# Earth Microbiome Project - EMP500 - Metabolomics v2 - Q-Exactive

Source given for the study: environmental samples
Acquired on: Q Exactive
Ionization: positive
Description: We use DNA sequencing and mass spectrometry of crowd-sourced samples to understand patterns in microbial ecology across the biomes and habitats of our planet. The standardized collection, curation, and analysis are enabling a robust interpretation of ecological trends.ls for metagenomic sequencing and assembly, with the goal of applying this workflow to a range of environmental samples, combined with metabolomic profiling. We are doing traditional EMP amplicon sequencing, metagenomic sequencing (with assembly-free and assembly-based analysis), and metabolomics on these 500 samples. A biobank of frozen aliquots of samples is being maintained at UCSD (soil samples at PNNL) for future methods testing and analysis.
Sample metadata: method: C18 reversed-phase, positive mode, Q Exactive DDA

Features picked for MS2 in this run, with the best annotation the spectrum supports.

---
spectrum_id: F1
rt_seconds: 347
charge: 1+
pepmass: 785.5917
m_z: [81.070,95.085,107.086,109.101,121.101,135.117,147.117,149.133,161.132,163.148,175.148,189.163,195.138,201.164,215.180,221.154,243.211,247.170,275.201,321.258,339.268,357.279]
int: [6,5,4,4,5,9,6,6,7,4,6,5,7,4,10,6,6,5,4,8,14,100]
ann: ["C6H9+","C7H11+","C8H11+","C8H13+",null,"C10H15+","C11H15+","C11H17+","C12H17+","C12H19+","C13H19+","C14H21+","C12H19O2+","C15H21+","C16H23+","C14H21O2+","C18H27+","C16H23O2+","C18H27O2+","C24H33+","C24H35O+","C24H37O2+"]
Composition C48H81O8+; not identified further. Likely class: Steroids and steroid derivatives.
Possible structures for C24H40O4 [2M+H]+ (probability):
  Deoxycholic acid, CC(CCC(=O)O)C1CCC2C3CCC4CC(O)CCC4(C)C3CC(O)C12C: 0.30
  ChenoDeoxyCholic acid, CC(CCC(=O)O)C1CCC2C3C(O)CC4CC(O)CCC4(C)C3CCC12C: 0.14
  Hyodeoxycholic acid, CC(CCC(=O)O)C1CCC2C3CC(O)C4CC(O)CCC4(C)C3CCC12C: 0.07
  1beta,3alpha-Dihydroxy-5beta-cholan-24-oic Acid, CC(CCC(=O)O)C1CCC2C3CCC4CC(O)CC(O)C4(C)C3CCC12C: 0.04
  CC(CCC(=O)O)C1CCC2C3CCC4CC(O)CCC4(C)C3C(O)CC12C: 0.04
  other: 0.41

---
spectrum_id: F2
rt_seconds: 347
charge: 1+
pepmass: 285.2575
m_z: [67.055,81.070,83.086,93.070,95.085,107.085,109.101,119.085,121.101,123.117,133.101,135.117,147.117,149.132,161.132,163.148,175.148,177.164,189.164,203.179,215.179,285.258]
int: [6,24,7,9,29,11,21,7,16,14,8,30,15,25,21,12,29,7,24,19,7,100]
ann: ["C5H7+","C6H9+","C6H11+","C7H9+","C7H11+","C8H11+","C8H13+","C9H11+",null,"C9H15+","C10H13+","C10H15+","C11H15+","C11H17+","C12H17+","C12H19+","C13H19+","C13H21+","C14H21+ (C7H12 lost)","C15H23+ (C6H10 lost)","C16H23+ (C5H10 lost)","C21H33+ (precursor)"]
Composition C21H33+; not identified further.
Possible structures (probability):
  pregnanediol, CC(O)C1CCC2C3CCC4CC(O)CCC4(C)C3CCC12C as [M+H-2H2O]+: 0.24
  C=C1CCC(=CC=C2CCCC3(C)C(C)CCC23)CC1C as [M+H]+: 0.07
  CC=C1CCC2C3CCC4CC(O)CCC4(C)C3CCC12C as [M+H-H2O]+: 0.04
  CCC1=CC=C2C3CCC4CCCCC4(C)C3CCC12C as [M+H]+: 0.04
  other: 0.61

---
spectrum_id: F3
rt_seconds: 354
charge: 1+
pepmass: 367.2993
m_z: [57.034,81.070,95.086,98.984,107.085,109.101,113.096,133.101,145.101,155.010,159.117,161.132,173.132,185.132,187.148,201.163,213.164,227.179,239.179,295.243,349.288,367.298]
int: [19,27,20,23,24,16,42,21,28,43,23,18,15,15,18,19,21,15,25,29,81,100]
ann: ["C3H5O+","C6H9+","C7H11+",null,"C8H11+","C8H13+","C7H13O+","C10H13+","C11H13+",null,"C12H15+","C12H17+","C13H17+","C14H17+","C14H19+","C15H21+","C16H21+","C17H23+","C18H23+","C22H31+ (C4H8O lost)","C26H37+ (H2O lost)","C26H39O+ (precursor)"]
Composition C26H39O+; not identified further. Likely class: Steroids and steroid derivatives.
Possible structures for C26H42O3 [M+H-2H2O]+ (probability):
  CCC(=O)CCC(C)C1CCC2C3C=CC4CC(O)CCC4(C)C3CC(O)C12C (in silico): 0.10
  other: 0.90

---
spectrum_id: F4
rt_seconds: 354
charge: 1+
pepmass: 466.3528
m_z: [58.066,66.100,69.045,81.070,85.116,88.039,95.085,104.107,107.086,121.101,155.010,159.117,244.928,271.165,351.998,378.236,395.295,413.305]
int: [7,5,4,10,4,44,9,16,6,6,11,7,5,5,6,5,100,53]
ann: [null,null,null,"C6H9+",null,null,"C7H11+",null,"C8H11+",null,null,"C12H15+",null,null,null,null,"C27H39O2+ (H9NO3 lost)","C27H41O3+ (2 H2O + NH3 lost)"]
Composition C27H48NO5+; not identified further. Likely class: Steroids and steroid derivatives.

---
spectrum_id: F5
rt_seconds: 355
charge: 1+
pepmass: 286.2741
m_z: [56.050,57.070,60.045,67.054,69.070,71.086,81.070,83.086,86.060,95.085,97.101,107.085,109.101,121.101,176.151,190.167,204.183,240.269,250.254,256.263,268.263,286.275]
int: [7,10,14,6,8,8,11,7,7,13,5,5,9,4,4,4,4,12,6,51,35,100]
ann: ["C3H6N+","C4H9+","C2H6NO+","C5H7+","C5H9+","C5H11+","C6H9+","C6H11+","C4H8NO+","C7H11+","C7H13+","C8H11+","C8H13+",null,null,null,null,"C16H34N+ (CH2O2 lost)","C17H32N+ (2 H2O lost)","C16H34NO+ (CH2O lost)","C17H34NO+ (H2O lost)","C17H36NO2+ (precursor)"]
Composition C17H36NO2+; not identified further. Likely class: Organooxygen compounds.

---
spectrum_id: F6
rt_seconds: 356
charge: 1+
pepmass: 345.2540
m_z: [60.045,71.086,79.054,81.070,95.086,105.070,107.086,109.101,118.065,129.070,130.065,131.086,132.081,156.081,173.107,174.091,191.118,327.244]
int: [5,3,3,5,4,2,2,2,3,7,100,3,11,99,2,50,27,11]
ann: ["C2H6NO+",null,null,"C6H9+",null,null,null,null,null,"C10H9+","C9H8N+",null,"C9H10N+","C11H10N+",null,"C11H12NO+","C11H15N2O+","C21H31N2O+ (H2O lost)"]
Ion C21H33N2O2+, likely [M+H]+ of C21H32N2O2; structure open. Likely class: Indoles and derivatives.
Possible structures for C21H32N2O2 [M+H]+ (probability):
  CCCCCCCCCC(=O)NC(CO)Cc1c[nH]c2ccccc12 (in silico): 0.21
  other: 0.79

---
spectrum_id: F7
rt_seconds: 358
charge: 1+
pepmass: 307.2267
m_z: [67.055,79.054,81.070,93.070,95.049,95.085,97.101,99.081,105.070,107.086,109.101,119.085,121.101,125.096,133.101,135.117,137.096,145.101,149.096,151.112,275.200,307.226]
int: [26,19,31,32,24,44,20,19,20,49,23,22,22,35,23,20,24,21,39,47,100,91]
ann: ["C5H7+","C6H7+","C6H9+","C7H9+","C6H7O+","C7H11+","C7H13+","C6H11O+","C8H9+","C8H11+","C8H13+","C9H11+",null,"C8H13O+","C10H13+","C10H15+","C9H13O+","C11H13+","C10H13O+","C10H15O+","C18H27O2+ (CH4O lost)","C19H31O3+ (precursor)"]
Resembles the [M+H-H2O]+ spectrum of FA 18:3;O2 (m/z 293.2111); the precursor differs by +CH2. That gives C19H31O3+. Probably one more CH2 (methylated form or homolog); the site is not known. The scaffold is a hypothesis.

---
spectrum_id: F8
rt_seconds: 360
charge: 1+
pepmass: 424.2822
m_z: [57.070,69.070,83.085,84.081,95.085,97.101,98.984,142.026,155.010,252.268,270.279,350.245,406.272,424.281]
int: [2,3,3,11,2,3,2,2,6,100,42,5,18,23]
ann: [null,"C5H9+","C6H11+","C5H10N+","C7H11+","C7H13+","H4O4P+","C2H9NO4P+","C3H8O5P+","C17H34N+","C17H36NO+","C17H37NO4P+ (C3H6O2 lost)","C20H41NO5P+ (H2O lost)","C20H43NO6P+ (precursor)"]
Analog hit: LPE O-16:1 | [M+H]+ | delta -14.0157 | -CH2. Likely C20H42NO6P, observed as [M+H]+. Likely change: one CH2 fewer (demethylated form or lower homolog).
